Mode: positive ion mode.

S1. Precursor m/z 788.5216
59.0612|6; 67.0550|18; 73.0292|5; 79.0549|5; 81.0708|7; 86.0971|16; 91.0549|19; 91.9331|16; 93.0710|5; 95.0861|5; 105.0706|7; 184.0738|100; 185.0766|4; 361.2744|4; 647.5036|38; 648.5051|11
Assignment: The ion is C45H75NO8P+. Class: Glycerophospholipids. Retention time: 668 s.
Peak assignments: 67.0550: C5H7+; 73.0292: C3H5O2+; 79.0549: C6H7+; 81.0708: C6H9+; 86.0971: C5H12N+; 91.0549: C7H7+; 93.0710: C7H9+; 95.0861: C7H11+; 105.0706: C8H9+; 361.2744: C23H37O3+

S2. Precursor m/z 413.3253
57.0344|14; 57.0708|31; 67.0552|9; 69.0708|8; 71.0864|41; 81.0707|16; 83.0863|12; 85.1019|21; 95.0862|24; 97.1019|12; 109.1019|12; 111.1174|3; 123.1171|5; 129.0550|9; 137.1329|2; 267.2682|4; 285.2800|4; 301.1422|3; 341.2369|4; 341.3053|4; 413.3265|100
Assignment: The ion is C24H45O5+. Retention time: 400 s.
Peak assignments: 57.0344: C3H5O+; 57.0708: C4H9+; 67.0552: C5H7+; 69.0708: C5H9+; 71.0864: C5H11+; 81.0707: C6H9+; 83.0863: C6H11+; 85.1019: C6H13+; 95.0862: C7H11+; 97.1019: C7H13+; 109.1019: C8H13+; 111.1174: C8H15+; 123.1171: C9H15+; 129.0550: C6H9O3+; 137.1329: C10H17+; 267.2682: C18H35O+; 285.2800: C18H37O2+; 341.2369: C19H33O5+ (C5H12 lost); 341.3053: C21H41O3+ (C3H4O2 lost); 413.3265: precursor

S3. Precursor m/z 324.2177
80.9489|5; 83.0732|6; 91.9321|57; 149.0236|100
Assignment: The ion is C18H30NO4+. Class: Benzene and substituted derivatives. Retention time: 535 s.
Peak assignments: 149.0236: C8H5O3+
Candidates for C18H26O4 [M+NH4]+, with the chance of each: 21% Dipentyl phthalate, CCCCCOC(=O)c1ccccc1C(=O)OCCCCC; 79% something else

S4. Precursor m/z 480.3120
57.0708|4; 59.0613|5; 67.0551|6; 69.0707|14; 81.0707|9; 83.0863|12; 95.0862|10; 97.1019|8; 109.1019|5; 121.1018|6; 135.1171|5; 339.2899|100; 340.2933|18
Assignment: The ion is C23H47NO7P+. Class: Glycerophospholipids. Retention time: 237 s.
Peak assignments: 57.0708: C4H9+; 67.0551: C5H7+; 69.0707: C5H9+; 81.0707: C6H9+; 83.0863: C6H11+; 95.0862: C7H11+; 97.1019: C7H13+; 109.1019: C8H13+; 121.1018: C9H13+; 135.1171: C10H15+; 339.2899: C21H39O3+

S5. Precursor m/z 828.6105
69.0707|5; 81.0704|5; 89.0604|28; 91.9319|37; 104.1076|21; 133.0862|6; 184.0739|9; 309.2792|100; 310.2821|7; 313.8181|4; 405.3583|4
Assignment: The ion is C42H86NO14+. Retention time: 298 s.
Peak assignments: 69.0707: C5H9+; 81.0704: C6H9+; 89.0604: C4H9O2+; 133.0862: C6H13O3+; 309.2792: C20H37O2+; 405.3583: C23H49O5+

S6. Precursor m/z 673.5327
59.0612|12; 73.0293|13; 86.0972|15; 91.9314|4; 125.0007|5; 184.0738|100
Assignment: C37H74N2O6P+; most likely C37H73N2O6P as [M+H]+. No structure assigned. Class: Sphingolipids. Retention time: 522 s.
Peak assignments: 59.0612: C2H7N2+; 73.0293: C3H5O2+; 86.0972: C5H12N+; 125.0007: C2H6O4P+

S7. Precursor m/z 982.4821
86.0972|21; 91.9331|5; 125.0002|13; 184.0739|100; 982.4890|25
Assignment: Not annotated. Retention time: 650 s.

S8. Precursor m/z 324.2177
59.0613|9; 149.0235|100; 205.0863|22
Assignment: C18H30NO4+; most likely C18H26O4 as [M+NH4]+. No structure assigned. Class: Benzene and substituted derivatives. Retention time: 416 s.
Peak assignments: 149.0235: C8H5O3+
Candidates for C18H26O4 [M+NH4]+, with the chance of each: 24% Dipentyl phthalate, CCCCCOC(=O)c1ccccc1C(=O)OCCCCC; 6% 1-O-butyl 2-O-hexyl benzene-1,2-dicarboxylate, CCCCCCOC(=O)c1ccccc1C(=O)OCCCC; 3% CCCCOC(=O)c1ccccc1C(=O)OCC(CC)CC; 67% something else

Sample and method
Source: Homo sapiens
Mass spectrometer: Q-Exactive
Preparation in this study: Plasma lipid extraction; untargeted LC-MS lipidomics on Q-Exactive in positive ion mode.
Method: positive mode LC-MS, Q-Exactive
Material: plasma
Clinical group: normal control
Dataset: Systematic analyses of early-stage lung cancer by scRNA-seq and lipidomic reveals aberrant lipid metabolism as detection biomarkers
